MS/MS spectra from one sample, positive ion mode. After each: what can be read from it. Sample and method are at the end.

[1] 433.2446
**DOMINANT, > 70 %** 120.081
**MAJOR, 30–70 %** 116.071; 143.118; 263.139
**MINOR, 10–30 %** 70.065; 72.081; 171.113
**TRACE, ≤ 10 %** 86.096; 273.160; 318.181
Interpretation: Likely formula C22H32N4O5 ([M+H]+, ion C22H33N4O5+). Elutes at 2.1 min.
Ranked candidates for C22H32N4O5 [M+H]+: CC(N)C(=O)NC(C(=O)NC(Cc1ccccc1)C(=O)N1CCCC1C(=O)O)C(C)C (in silico) 0.14 | other 0.86
Peak formulas, by exact mass: m/z 318.181 C17H24N3O3+ loss of C5H9NO2 | m/z 273.160 C16H21N2O2+ loss of C6H12N2O3 | m/z 263.139 C14H19N2O3+ loss of C8H14N2O2 | m/z 171.113 C8H15N2O2+ | m/z 143.118 C7H15N2O+ | m/z 120.081 C8H10N+ | m/z 116.071 C5H10NO2+ | m/z 86.096 C5H12N+ | m/z 72.081 C4H10N+ | m/z 70.065 C4H8N+

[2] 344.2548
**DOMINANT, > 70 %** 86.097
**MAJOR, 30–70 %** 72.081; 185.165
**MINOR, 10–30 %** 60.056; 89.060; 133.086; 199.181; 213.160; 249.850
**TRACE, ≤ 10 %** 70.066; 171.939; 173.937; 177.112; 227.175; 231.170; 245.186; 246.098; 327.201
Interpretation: Likely formula C17H33N3O4 ([M+H]+, ion C17H34N3O4+). Likely class: Polypeptides. Elutes at 2.1 min.
Peak formulas, by exact mass: m/z 245.186 C12H25N2O3+ loss of C5H9NO | m/z 231.170 C11H23N2O3+ loss of C6H11NO | m/z 227.175 C12H23N2O2+ loss of C5H11NO2 | m/z 213.160 C11H21N2O2+ loss of C6H13NO2 | m/z 199.181 C11H23N2O+ loss of C6H11NO3 | m/z 185.165 C10H21N2O+ loss of C7H13NO3 | m/z 86.097 C5H12N+ | m/z 72.081 C4H10N+ | m/z 70.066 C4H8N+

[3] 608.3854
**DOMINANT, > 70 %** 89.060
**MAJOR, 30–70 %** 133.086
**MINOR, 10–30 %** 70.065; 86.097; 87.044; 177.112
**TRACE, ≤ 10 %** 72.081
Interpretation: Ion formula C26H58NO14+; adduct and structure open. Elutes at 2.2 min.
Peak formulas, by exact mass: m/z 177.112 C8H17O4+ | m/z 133.086 C6H13O3+ | m/z 89.060 C4H9O2+ | m/z 87.044 C4H7O2+

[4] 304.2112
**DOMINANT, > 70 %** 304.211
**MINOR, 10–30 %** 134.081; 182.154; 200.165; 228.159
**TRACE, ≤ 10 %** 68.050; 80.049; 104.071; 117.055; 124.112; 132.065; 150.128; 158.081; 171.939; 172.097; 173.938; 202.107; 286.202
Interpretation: Tentative composition C15H30NO5+. Elutes at 2.3 min.
Peak formulas, by exact mass: m/z 304.211 C15H30NO5+ (precursor) | m/z 286.202 C15H28NO4+ loss of H2O | m/z 228.159 C12H22NO3+ loss of C3H8O2 | m/z 202.107 C9H16NO4+ loss of C6H14O | m/z 200.165 C11H22NO2+ loss of C4H8O3 | m/z 182.154 C11H20NO+ loss of C4H10O4 | m/z 172.097 C8H14NO3+ loss of C7H16O2 | m/z 158.081 C7H12NO3+ loss of C8H18O2 | m/z 150.128 C10H16N+ loss of C5H14O5 | m/z 134.081 C5H12NO3+ loss of C10H18O2 | m/z 132.065 C5H10NO3+ loss of C10H20O2 | m/z 124.112 C8H14N+ loss of C7H16O5 | m/z 117.055 C5H9O3+ loss of C10H21NO2 | m/z 104.071 C4H10NO2+ | m/z 80.049 C5H6N+ | m/z 68.050 C4H6N+

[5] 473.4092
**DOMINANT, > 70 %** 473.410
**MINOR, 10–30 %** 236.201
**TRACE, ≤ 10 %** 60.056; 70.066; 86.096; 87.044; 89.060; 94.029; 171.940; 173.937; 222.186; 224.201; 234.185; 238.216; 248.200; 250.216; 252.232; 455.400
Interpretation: Tentative composition C30H53N2O2+. Elutes at 2.5 min.
Peak formulas, by exact mass: m/z 473.410 C30H53N2O2+ (precursor) | m/z 455.400 C30H51N2O+ loss of H2O | m/z 252.232 C16H30NO+ | m/z 250.216 C16H28NO+ | m/z 248.200 C16H26NO+ | m/z 238.216 C15H28NO+ | m/z 236.201 C15H26NO+ | m/z 234.185 C15H24NO+ | m/z 224.201 C14H26NO+ | m/z 222.186 C14H24NO+ | m/z 94.029 C5H4NO+ | m/z 87.044 C4H7O2+ | m/z 86.096 C5H12N+ | m/z 70.066 C4H8N+

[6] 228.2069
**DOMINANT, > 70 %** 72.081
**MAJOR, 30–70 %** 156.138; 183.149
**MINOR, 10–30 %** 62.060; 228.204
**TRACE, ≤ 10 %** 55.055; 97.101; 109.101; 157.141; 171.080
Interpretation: Ion formula C12H26N3O+; adduct and structure open. Elutes at 2.5 min.
Peak formulas, by exact mass: m/z 183.149 C10H19N2O+ loss of C2H7N | m/z 156.138 C9H18NO+ loss of C3H8N2 | m/z 109.101 C8H13+ loss of C4H13N3O | m/z 97.101 C7H13+ loss of C5H13N3O | m/z 72.081 C4H10N+ loss of C8H16N2O | m/z 62.060 C2H8NO+ loss of C10H18N2 | m/z 55.055 C4H7+ loss of C8H19N3O

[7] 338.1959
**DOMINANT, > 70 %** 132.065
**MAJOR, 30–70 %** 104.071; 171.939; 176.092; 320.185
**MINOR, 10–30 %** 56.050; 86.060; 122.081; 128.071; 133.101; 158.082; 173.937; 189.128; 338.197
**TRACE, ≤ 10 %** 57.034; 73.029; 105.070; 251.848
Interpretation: Ion formula C18H28NO5+; adduct and structure open. Elutes at 2.6 min.
Peak formulas, by exact mass: m/z 338.197 C18H28NO5+ (precursor) | m/z 320.185 C18H26NO4+ loss of H2O | m/z 189.128 C13H17O+ loss of C5H11NO4 | m/z 176.092 C7H14NO4+ loss of C11H14O | m/z 158.082 C7H12NO3+ loss of C11H16O2 | m/z 133.101 C10H13+ | m/z 132.065 C5H10NO3+ | m/z 128.071 C6H10NO2+ | m/z 122.081 C4H12NO3+ | m/z 105.070 C8H9+ | m/z 104.071 C4H10NO2+ | m/z 86.060 C4H8NO+ | m/z 73.029 C3H5O2+ | m/z 57.034 C3H5O+ | m/z 56.050 C3H6N+

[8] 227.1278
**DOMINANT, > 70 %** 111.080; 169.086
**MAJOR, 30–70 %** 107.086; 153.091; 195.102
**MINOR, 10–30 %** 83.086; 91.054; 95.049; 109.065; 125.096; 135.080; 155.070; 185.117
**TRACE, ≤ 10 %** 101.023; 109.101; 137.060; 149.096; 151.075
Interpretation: Ion formula C12H19O4+; adduct and structure open. Elutes at 2.6 min.
Peak formulas, by exact mass: m/z 195.102 C11H15O3+ loss of CH4O | m/z 185.117 C10H17O3+ loss of C2H2O | m/z 169.086 C9H13O3+ loss of C3H6O | m/z 155.070 C8H11O3+ loss of C4H8O | m/z 153.091 C9H13O2+ loss of C3H6O2 | m/z 151.075 C9H11O2+ loss of C3H8O2 | m/z 149.096 C10H13O+ loss of C2H6O3 | m/z 137.060 C8H9O2+ loss of C4H10O2 | m/z 135.080 C9H11O+ loss of C3H8O3 | m/z 125.096 C8H13O+ loss of C4H6O3 | m/z 111.080 C7H11O+ loss of C5H8O3 | m/z 109.101 C8H13+ loss of C4H6O4 | m/z 109.065 C7H9O+ loss of C5H10O3 | m/z 107.086 C8H11+ loss of C4H8O4 | m/z 101.023 C4H5O3+ loss of C8H14O | m/z 95.049 C6H7O+ loss of C6H12O3 | m/z 91.054 C7H7+ loss of C5H12O4 | m/z 83.086 C6H11+ loss of C6H8O4

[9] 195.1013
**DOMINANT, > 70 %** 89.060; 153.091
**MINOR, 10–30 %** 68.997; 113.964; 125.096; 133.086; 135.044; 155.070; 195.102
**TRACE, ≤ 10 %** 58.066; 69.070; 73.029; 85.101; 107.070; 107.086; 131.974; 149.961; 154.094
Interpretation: Ion formula C11H15O3+; adduct and structure open. Elutes at 2.6 min.
Peak formulas, by exact mass: m/z 195.102 C11H15O3+ (precursor) | m/z 155.070 C8H11O3+ loss of C3H4 | m/z 153.091 C9H13O2+ loss of C2H2O | m/z 135.044 C8H7O2+ loss of C3H8O | m/z 125.096 C8H13O+ loss of C3H2O2 | m/z 107.086 C8H11+ loss of C3H4O3 | m/z 107.070 C4H11O3+ loss of C7H4 | m/z 73.029 C3H5O2+ loss of C8H10O | m/z 69.070 C5H9+ loss of C6H6O3 | m/z 68.997 C3HO2+ loss of C8H14O

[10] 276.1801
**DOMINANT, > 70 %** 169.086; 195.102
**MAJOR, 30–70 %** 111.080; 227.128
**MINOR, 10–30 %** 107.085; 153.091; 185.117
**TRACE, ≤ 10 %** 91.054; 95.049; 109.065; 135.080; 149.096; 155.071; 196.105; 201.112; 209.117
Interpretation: Likely formula C13H22O5 ([M+NH4]+, ion C13H26NO5+). Elutes at 2.6 min.
Peak formulas, by exact mass: m/z 227.128 C12H19O4+ loss of CH7NO | m/z 209.117 C12H17O3+ loss of CH9NO2 | m/z 201.112 C10H17O4+ loss of C3H9NO | m/z 195.102 C11H15O3+ loss of C2H11NO2 | m/z 185.117 C10H17O3+ loss of C3H9NO2 | m/z 149.096 C10H13O+ loss of C3H13NO4 | m/z 135.080 C9H11O+ loss of C4H15NO4 | m/z 111.080 C7H11O+ loss of C6H15NO4 | m/z 109.065 C7H9O+ loss of C6H17NO4 | m/z 107.085 C8H11+ loss of C5H15NO5 | m/z 95.049 C6H7O+ loss of C7H19NO4 | m/z 91.054 C7H7+ loss of C6H19NO5

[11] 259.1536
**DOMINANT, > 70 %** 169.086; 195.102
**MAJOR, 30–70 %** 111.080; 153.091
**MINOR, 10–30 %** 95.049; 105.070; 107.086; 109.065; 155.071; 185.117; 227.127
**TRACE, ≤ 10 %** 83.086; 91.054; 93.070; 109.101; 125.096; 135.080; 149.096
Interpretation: Likely formula C13H22O5 ([M+H]+, ion C13H23O5+). Elutes at 2.6 min.
Peak formulas, by exact mass: m/z 227.127 C12H19O4+ loss of CH4O | m/z 195.102 C11H15O3+ loss of C2H8O2 | m/z 185.117 C10H17O3+ loss of C3H6O2 | m/z 169.086 C9H13O3+ loss of C4H10O2 | m/z 155.071 C8H11O3+ loss of C5H12O2 | m/z 153.091 C9H13O2+ loss of C4H10O3 | m/z 149.096 C10H13O+ loss of C3H10O4 | m/z 135.080 C9H11O+ loss of C4H12O4 | m/z 125.096 C8H13O+ loss of C5H10O4 | m/z 111.080 C7H11O+ loss of C6H12O4 | m/z 109.101 C8H13+ loss of C5H10O5 | m/z 109.065 C7H9O+ loss of C6H14O4 | m/z 107.086 C8H11+ loss of C5H12O5 | m/z 105.070 C8H9+ loss of C5H14O5 | m/z 95.049 C6H7O+ loss of C7H16O4 | m/z 93.070 C7H9+ loss of C6H14O5 | m/z 91.054 C7H7+ loss of C6H16O5 | m/z 83.086 C6H11+ loss of C7H12O5

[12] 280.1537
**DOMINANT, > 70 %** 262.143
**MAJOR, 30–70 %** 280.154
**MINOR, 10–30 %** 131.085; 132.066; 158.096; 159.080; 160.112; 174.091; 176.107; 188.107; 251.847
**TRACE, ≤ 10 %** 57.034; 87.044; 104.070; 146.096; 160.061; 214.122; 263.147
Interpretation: Ion formula C15H22NO4+; adduct and structure open. Elutes at 2.6 min.
Peak formulas, by exact mass: m/z 280.154 C15H22NO4+ (precursor) | m/z 262.143 C15H20NO3+ loss of H2O | m/z 214.122 C14H16NO+ loss of CH6O3 | m/z 188.107 C12H14NO+ loss of C3H8O3 | m/z 176.107 C11H14NO+ loss of C4H8O3 | m/z 174.091 C11H12NO+ loss of C4H10O3 | m/z 160.112 C11H14N+ loss of C4H8O4 | m/z 160.061 C6H10NO4+ loss of C9H12 | m/z 159.080 C11H11O+ loss of C4H11NO3 | m/z 158.096 C11H12N+ loss of C4H10O4 | m/z 146.096 C10H12N+ loss of C5H10O4 | m/z 132.066 C5H10NO3+ loss of C10H12O | m/z 131.085 C10H11+ loss of C5H11NO4 | m/z 104.070 C4H10NO2+ loss of C11H12O2 | m/z 87.044 C4H7O2+ loss of C11H15NO2 | m/z 57.034 C3H5O+

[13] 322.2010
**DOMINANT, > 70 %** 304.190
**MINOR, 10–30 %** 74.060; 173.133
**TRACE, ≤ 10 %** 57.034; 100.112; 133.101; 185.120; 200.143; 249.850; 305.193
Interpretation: Likely formula C18H27NO4 ([M+H]+, ion C18H28NO4+). Elutes at 2.7 min.
Peak formulas, by exact mass: m/z 304.190 C18H26NO3+ loss of H2O | m/z 200.143 C14H18N+ loss of C4H10O4 | m/z 173.133 C13H17+ loss of C5H11NO4 | m/z 133.101 C10H13+ loss of C8H15NO4 | m/z 100.112 C6H14N+ | m/z 74.060 C3H8NO+ | m/z 57.034 C3H5O+

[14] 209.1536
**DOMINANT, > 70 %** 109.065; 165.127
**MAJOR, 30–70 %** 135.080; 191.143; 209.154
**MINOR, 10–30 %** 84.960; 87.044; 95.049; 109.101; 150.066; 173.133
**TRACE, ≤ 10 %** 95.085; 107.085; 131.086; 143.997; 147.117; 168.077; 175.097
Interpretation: Ion formula C13H21O2+; adduct and structure open. Elutes at 2.7 min.
Peak formulas, by exact mass: m/z 209.154 C13H21O2+ (precursor) | m/z 191.143 C13H19O+ loss of H2O | m/z 173.133 C13H17+ loss of 2 H2O | m/z 165.127 C11H17O+ loss of C2H4O | m/z 147.117 C11H15+ loss of C2H6O2 | m/z 135.080 C9H11O+ loss of C4H10O | m/z 131.086 C10H11+ loss of C3H10O2 | m/z 109.101 C8H13+ loss of C5H8O2 | m/z 109.065 C7H9O+ loss of C6H12O | m/z 107.085 C8H11+ loss of C5H10O2 | m/z 95.085 C7H11+ loss of C6H10O2 | m/z 95.049 C6H7O+ loss of C7H14O | m/z 87.044 C4H7O2+ loss of C9H14

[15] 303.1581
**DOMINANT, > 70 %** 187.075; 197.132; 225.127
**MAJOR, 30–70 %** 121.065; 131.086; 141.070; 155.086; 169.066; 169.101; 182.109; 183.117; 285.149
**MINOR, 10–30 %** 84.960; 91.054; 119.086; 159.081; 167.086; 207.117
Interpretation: Ion formula C18H23O4+; adduct and structure open. Elutes at 2.7 min.
Peak formulas, by exact mass: m/z 285.149 C18H21O3+ loss of H2O | m/z 225.127 C16H17O+ loss of C2H6O3 | m/z 207.117 C16H15+ loss of C2H8O4 | m/z 197.132 C15H17+ loss of C3H6O4 | m/z 187.075 C12H11O2+ loss of C6H12O2 | m/z 183.117 C14H15+ loss of C4H8O4 | m/z 182.109 C14H14+• | m/z 169.101 C13H13+ loss of C5H10O4 | m/z 169.066 C12H9O+ loss of C6H14O3 | m/z 167.086 C13H11+ loss of C5H12O4 | m/z 159.081 C11H11O+ loss of C7H12O3 | m/z 155.086 C12H11+ loss of C6H12O4 | m/z 141.070 C11H9+ loss of C7H14O4 | m/z 131.086 C10H11+ loss of C8H12O4 | m/z 121.065 C8H9O+ loss of C10H14O3 | m/z 119.086 C9H11+ loss of C9H12O4 | m/z 91.054 C7H7+

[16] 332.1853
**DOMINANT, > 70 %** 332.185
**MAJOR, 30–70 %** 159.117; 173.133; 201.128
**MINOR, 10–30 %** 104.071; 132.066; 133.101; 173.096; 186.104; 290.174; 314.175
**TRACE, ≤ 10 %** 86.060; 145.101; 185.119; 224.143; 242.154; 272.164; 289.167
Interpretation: Ion formula C19H26NO4+; adduct and structure open. Elutes at 2.8 min.
Peak formulas, by exact mass: m/z 332.185 C19H26NO4+ (precursor) | m/z 314.175 C19H24NO3+ loss of H2O | m/z 290.174 C17H24NO3+ loss of C2H2O | m/z 289.167 C17H23NO3+• | m/z 272.164 C17H22NO2+ loss of C2H4O2 | m/z 242.154 C16H20NO+ loss of C3H6O3 | m/z 224.143 C16H18N+ loss of C3H8O4 | m/z 201.128 C14H17O+ loss of C5H9NO3 | m/z 186.104 C13H14O+• | m/z 185.119 C13H15N+• | m/z 173.133 C13H17+ loss of C6H9NO4 | m/z 173.096 C12H13O+ loss of C7H13NO3 | m/z 159.117 C12H15+ loss of C7H11NO4 | m/z 145.101 C11H13+ loss of C8H13NO4 | m/z 133.101 C10H13+ loss of C9H13NO4 | m/z 132.066 C5H10NO3+ | m/z 104.071 C4H10NO2+ | m/z 86.060 C4H8NO+

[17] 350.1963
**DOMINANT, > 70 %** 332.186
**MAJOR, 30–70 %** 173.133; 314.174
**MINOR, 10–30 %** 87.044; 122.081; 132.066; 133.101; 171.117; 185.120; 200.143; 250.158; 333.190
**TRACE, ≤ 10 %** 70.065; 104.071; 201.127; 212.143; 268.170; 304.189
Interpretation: Likely formula C19H27NO5 ([M+H]+, ion C19H28NO5+). Elutes at 2.8 min.
Peak formulas, by exact mass: m/z 332.186 C19H26NO4+ loss of H2O | m/z 314.174 C19H24NO3+ loss of 2 H2O | m/z 268.170 C18H22NO+ loss of CH6O4 | m/z 250.158 C18H20N+ loss of CH8O5 | m/z 212.143 C15H18N+ loss of C4H10O5 | m/z 201.127 C14H17O+ loss of C5H11NO4 | m/z 200.143 C14H18N+ loss of C5H10O5 | m/z 185.120 C13H15N+• | m/z 173.133 C13H17+ loss of C6H11NO5 | m/z 171.117 C13H15+ loss of C6H13NO5 | m/z 133.101 C10H13+ | m/z 132.066 C5H10NO3+ | m/z 122.081 C4H12NO3+ | m/z 104.071 C4H10NO2+ | m/z 87.044 C4H7O2+ | m/z 70.065 C4H8N+

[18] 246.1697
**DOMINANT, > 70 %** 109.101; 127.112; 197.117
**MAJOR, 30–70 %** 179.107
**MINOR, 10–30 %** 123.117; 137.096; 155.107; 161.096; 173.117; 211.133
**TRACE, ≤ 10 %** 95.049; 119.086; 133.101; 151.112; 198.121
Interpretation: Ion formula C12H24NO4+; adduct and structure open. Likely class: Keto acids and derivatives. Elutes at 2.8 min.
Peak formulas, by exact mass: m/z 211.133 C12H19O3+ loss of H2O + NH3 | m/z 197.117 C11H17O3+ loss of CH7NO | m/z 179.107 C11H15O2+ loss of CH9NO2 | m/z 173.117 C9H17O3+ loss of C3H7NO | m/z 161.096 C11H13O+ loss of CH11NO3 | m/z 155.107 C9H15O2+ loss of C3H9NO2 | m/z 151.112 C10H15O+ loss of C2H9NO3 | m/z 137.096 C9H13O+ loss of C3H11NO3 | m/z 133.101 C10H13+ loss of C2H11NO4 | m/z 127.112 C8H15O+ loss of C4H9NO3 | m/z 123.117 C9H15+ loss of C3H9NO4 | m/z 119.086 C9H11+ loss of C3H13NO4 | m/z 109.101 C8H13+ loss of C4H11NO4 | m/z 95.049 C6H7O+ loss of C6H17NO3

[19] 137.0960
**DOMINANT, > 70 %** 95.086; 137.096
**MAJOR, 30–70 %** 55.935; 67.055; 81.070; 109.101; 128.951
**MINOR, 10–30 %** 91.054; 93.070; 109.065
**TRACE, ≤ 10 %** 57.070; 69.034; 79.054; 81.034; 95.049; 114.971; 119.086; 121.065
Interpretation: Ion formula C9H13O+; adduct and structure open. Elutes at 2.8 min.
Peak formulas, by exact mass: m/z 137.096 C9H13O+ (precursor) | m/z 121.065 C8H9O+ loss of CH4 | m/z 119.086 C9H11+ loss of H2O | m/z 109.101 C8H13+ loss of CO | m/z 109.065 C7H9O+ loss of C2H4 | m/z 95.086 C7H11+ loss of C2H2O | m/z 95.049 C6H7O+ loss of C3H6 | m/z 93.070 C7H9+ loss of C2H4O | m/z 91.054 C7H7+ loss of C2H6O | m/z 81.070 C6H9+ loss of C3H4O | m/z 81.034 C5H5O+ loss of C4H8 | m/z 79.054 C6H7+ loss of C3H6O | m/z 69.034 C4H5O+ loss of C5H8 | m/z 67.055 C5H7+ loss of C4H6O | m/z 57.070 C4H9+ loss of C5H4O

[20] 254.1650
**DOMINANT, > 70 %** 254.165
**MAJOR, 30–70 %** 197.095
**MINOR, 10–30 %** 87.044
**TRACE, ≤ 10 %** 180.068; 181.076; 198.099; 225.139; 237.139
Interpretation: Likely formula C16H19N3 ([M+H]+, ion C16H20N3+). Elutes at 2.9 min.
Peak formulas, by exact mass: m/z 254.165 C16H20N3+ (precursor) | m/z 237.139 C16H17N2+ loss of NH3 | m/z 225.139 C15H17N2+ loss of CH3N | m/z 197.095 C12H11N3+• | m/z 181.076 C12H9N2+ loss of C4H11N | m/z 180.068 C12H8N2+•

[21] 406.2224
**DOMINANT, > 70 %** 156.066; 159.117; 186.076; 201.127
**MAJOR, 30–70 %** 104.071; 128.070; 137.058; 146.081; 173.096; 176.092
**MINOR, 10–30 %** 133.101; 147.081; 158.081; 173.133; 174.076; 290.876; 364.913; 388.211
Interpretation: Likely formula C22H31NO6 ([M+H]+, ion C22H32NO6+). Elutes at 2.9 min.
Peak formulas, by exact mass: m/z 388.211 C22H30NO5+ loss of H2O | m/z 201.127 C14H17O+ | m/z 186.076 C8H12NO4+ | m/z 176.092 C7H14NO4+ | m/z 174.076 C7H12NO4+ | m/z 173.133 C13H17+ | m/z 173.096 C12H13O+ | m/z 159.117 C12H15+ | m/z 158.081 C7H12NO3+ | m/z 156.066 C7H10NO3+ | m/z 147.081 C10H11O+ | m/z 146.081 C6H12NO3+ | m/z 133.101 C10H13+ | m/z 128.070 C6H10NO2+ | m/z 104.071 C4H10NO2+

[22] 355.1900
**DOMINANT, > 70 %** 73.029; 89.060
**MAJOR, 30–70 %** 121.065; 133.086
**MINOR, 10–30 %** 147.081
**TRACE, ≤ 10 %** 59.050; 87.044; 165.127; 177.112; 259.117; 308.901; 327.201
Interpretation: Ion formula C22H27O4+; adduct and structure open. Elutes at 2.9 min.
Peak formulas, by exact mass: m/z 165.127 C11H17O+ loss of C11H10O3 | m/z 147.081 C10H11O+ | m/z 121.065 C8H9O+ | m/z 87.044 C4H7O2+ | m/z 73.029 C3H5O2+ | m/z 59.050 C3H7O+

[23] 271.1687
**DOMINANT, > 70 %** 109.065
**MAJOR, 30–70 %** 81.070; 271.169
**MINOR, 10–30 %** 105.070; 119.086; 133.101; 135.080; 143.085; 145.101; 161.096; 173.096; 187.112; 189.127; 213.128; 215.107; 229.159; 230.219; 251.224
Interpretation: Ion formula C18H23O2+; adduct and structure open. Elutes at 2.9 min.
Ranked candidates for C18H22O2 [M+H]+: 6,11-dimethylhexadeca-3,5,7,9,11,13-hexaene-2,15-dione, CC(=O)C=CC=C(C)C=CC=CC(C)=CC=CC(C)=O 0.21 | other 0.79
Peak formulas, by exact mass: m/z 271.169 C18H23O2+ (precursor) | m/z 229.159 C16H21O+ loss of C2H2O | m/z 215.107 C14H15O2+ loss of C4H8 | m/z 213.128 C15H17O+ loss of C3H6O | m/z 189.127 C13H17O+ loss of C5H6O | m/z 187.112 C13H15O+ loss of C5H8O | m/z 173.096 C12H13O+ loss of C6H10O | m/z 161.096 C11H13O+ loss of C7H10O | m/z 145.101 C11H13+ loss of C7H10O2 | m/z 143.085 C11H11+ loss of C7H12O2 | m/z 135.080 C9H11O+ loss of C9H12O | m/z 133.101 C10H13+ loss of C8H10O2 | m/z 119.086 C9H11+ loss of C9H12O2 | m/z 109.065 C7H9O+ loss of C11H14O | m/z 105.070 C8H9+ loss of C10H14O2 | m/z 81.070 C6H9+ loss of C12H14O2

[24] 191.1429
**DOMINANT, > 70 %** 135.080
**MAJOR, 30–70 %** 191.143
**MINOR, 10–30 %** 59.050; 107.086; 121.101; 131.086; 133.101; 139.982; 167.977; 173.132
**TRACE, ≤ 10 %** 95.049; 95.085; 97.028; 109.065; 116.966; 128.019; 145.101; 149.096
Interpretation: Ion formula C13H19O+; adduct and structure open. Elutes at 2.9 min.
Peak formulas, by exact mass: m/z 191.143 C13H19O+ (precursor) | m/z 173.132 C13H17+ loss of H2O | m/z 149.096 C10H13O+ loss of C3H6 | m/z 145.101 C11H13+ loss of C2H6O | m/z 135.080 C9H11O+ loss of C4H8 | m/z 133.101 C10H13+ loss of C3H6O | m/z 131.086 C10H11+ loss of C3H8O | m/z 121.101 C9H13+ loss of C4H6O | m/z 109.065 C7H9O+ loss of C6H10 | m/z 107.086 C8H11+ loss of C5H8O | m/z 95.085 C7H11+ loss of C6H8O | m/z 95.049 C6H7O+ loss of C7H12 | m/z 59.050 C3H7O+ loss of C10H12

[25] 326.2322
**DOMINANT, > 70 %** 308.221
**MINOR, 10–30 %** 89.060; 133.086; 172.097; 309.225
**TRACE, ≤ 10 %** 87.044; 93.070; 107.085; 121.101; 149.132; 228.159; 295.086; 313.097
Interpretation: Ion formula C18H32NO4+; adduct and structure open. Elutes at 2.9 min.
Peak formulas, by exact mass: m/z 308.221 C18H30NO3+ loss of H2O | m/z 228.159 C12H22NO3+ loss of C6H10O | m/z 172.097 C8H14NO3+ loss of C10H18O | m/z 149.132 C11H17+ loss of C7H15NO4 | m/z 121.101 C9H13+ | m/z 107.085 C8H11+ | m/z 93.070 C7H9+ | m/z 87.044 C4H7O2+

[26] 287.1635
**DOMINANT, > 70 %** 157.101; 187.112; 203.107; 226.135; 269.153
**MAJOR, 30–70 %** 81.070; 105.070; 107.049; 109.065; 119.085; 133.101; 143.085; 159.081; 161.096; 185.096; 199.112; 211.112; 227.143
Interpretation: Ion formula C18H23O3+; adduct and structure open. Elutes at 3.0 min.
Peak formulas, by exact mass: m/z 269.153 C18H21O2+ loss of H2O | m/z 227.143 C16H19O+ loss of C2H4O2 | m/z 226.135 C16H18O+• | m/z 211.112 C15H15O+ loss of C3H8O2 | m/z 203.107 C13H15O2+ loss of C5H8O | m/z 199.112 C14H15O+ loss of C4H8O2 | m/z 187.112 C13H15O+ loss of C5H8O2 | m/z 185.096 C13H13O+ loss of C5H10O2 | m/z 161.096 C11H13O+ loss of C7H10O2 | m/z 159.081 C11H11O+ loss of C7H12O2 | m/z 157.101 C12H13+ loss of C6H10O3 | m/z 143.085 C11H11+ loss of C7H12O3 | m/z 133.101 C10H13+ loss of C8H10O3 | m/z 119.085 C9H11+ loss of C9H12O3 | m/z 109.065 C7H9O+ loss of C11H14O2 | m/z 107.049 C7H7O+ loss of C11H16O2 | m/z 105.070 C8H9+ loss of C10H14O3 | m/z 81.070 C6H9+

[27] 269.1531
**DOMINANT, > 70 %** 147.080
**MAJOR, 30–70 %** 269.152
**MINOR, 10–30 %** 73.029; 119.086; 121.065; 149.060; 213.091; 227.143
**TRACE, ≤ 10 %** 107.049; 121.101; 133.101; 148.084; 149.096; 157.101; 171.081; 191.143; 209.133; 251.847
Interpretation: Ion formula C18H21O2+; adduct and structure open. Elutes at 3.0 min.
Peak formulas, by exact mass: m/z 269.152 C18H21O2+ (precursor) | m/z 227.143 C16H19O+ loss of C2H2O | m/z 213.091 C14H13O2+ loss of C4H8 | m/z 209.133 C16H17+ loss of C2H4O2 | m/z 171.081 C12H11O+ loss of C6H10O | m/z 157.101 C12H13+ loss of C6H8O2 | m/z 149.096 C10H13O+ loss of C8H8O | m/z 149.060 C9H9O2+ loss of C9H12 | m/z 147.080 C10H11O+ loss of C8H10O | m/z 133.101 C10H13+ loss of C8H8O2 | m/z 121.101 C9H13+ loss of C9H8O2 | m/z 121.065 C8H9O+ loss of C10H12O | m/z 119.086 C9H11+ loss of C9H10O2 | m/z 107.049 C7H7O+ loss of C11H14O | m/z 73.029 C3H5O2+ loss of C15H16

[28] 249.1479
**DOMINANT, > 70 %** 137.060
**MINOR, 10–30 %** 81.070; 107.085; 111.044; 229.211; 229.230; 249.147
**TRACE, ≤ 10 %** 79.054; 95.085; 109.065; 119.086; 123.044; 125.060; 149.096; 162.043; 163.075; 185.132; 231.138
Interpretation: Likely formula C15H20O3 ([M+H]+, ion C15H21O3+). Elutes at 3.0 min.
Peak formulas, by exact mass: m/z 249.147 C15H21O3+ (precursor) | m/z 231.138 C15H19O2+ loss of H2O | m/z 185.132 C14H17+ loss of CH2O2 + H2O | m/z 163.075 C10H11O2+ loss of C5H10O | m/z 149.096 C10H13O+ loss of C5H8O2 | m/z 137.060 C8H9O2+ loss of C7H12O | m/z 125.060 C7H9O2+ loss of C8H12O | m/z 123.044 C7H7O2+ loss of C8H14O | m/z 119.086 C9H11+ loss of C6H10O3 | m/z 111.044 C6H7O2+ loss of C9H14O | m/z 109.065 C7H9O+ loss of C8H12O2 | m/z 107.085 C8H11+ loss of C7H10O3 | m/z 95.085 C7H11+ loss of C8H10O3 | m/z 81.070 C6H9+ loss of C9H12O3 | m/z 79.054 C6H7+ loss of C9H14O3

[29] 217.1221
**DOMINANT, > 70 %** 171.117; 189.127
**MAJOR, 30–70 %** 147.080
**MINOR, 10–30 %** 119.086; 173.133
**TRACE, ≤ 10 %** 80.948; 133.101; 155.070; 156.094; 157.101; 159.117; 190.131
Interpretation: Ion formula C14H17O2+; adduct and structure open. Elutes at 3.0 min.
Peak formulas, by exact mass: m/z 189.127 C13H17O+ loss of CO | m/z 173.133 C13H17+ loss of CO2 | m/z 171.117 C13H15+ loss of CH2O2 | m/z 159.117 C12H15+ loss of C2H2O2 | m/z 157.101 C12H13+ loss of C2H4O2 | m/z 147.080 C10H11O+ loss of C4H6O | m/z 133.101 C10H13+ loss of C4H4O2 | m/z 119.086 C9H11+ loss of C5H6O2

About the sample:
Source given for the study: environmental samples
MS platform: Q Exactive
Preparation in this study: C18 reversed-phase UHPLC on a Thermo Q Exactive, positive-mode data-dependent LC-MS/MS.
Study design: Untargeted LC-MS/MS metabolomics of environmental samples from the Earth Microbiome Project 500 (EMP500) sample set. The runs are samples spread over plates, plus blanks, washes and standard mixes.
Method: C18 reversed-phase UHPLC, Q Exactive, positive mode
Study: EMP 500 Metabolomics
Keywords: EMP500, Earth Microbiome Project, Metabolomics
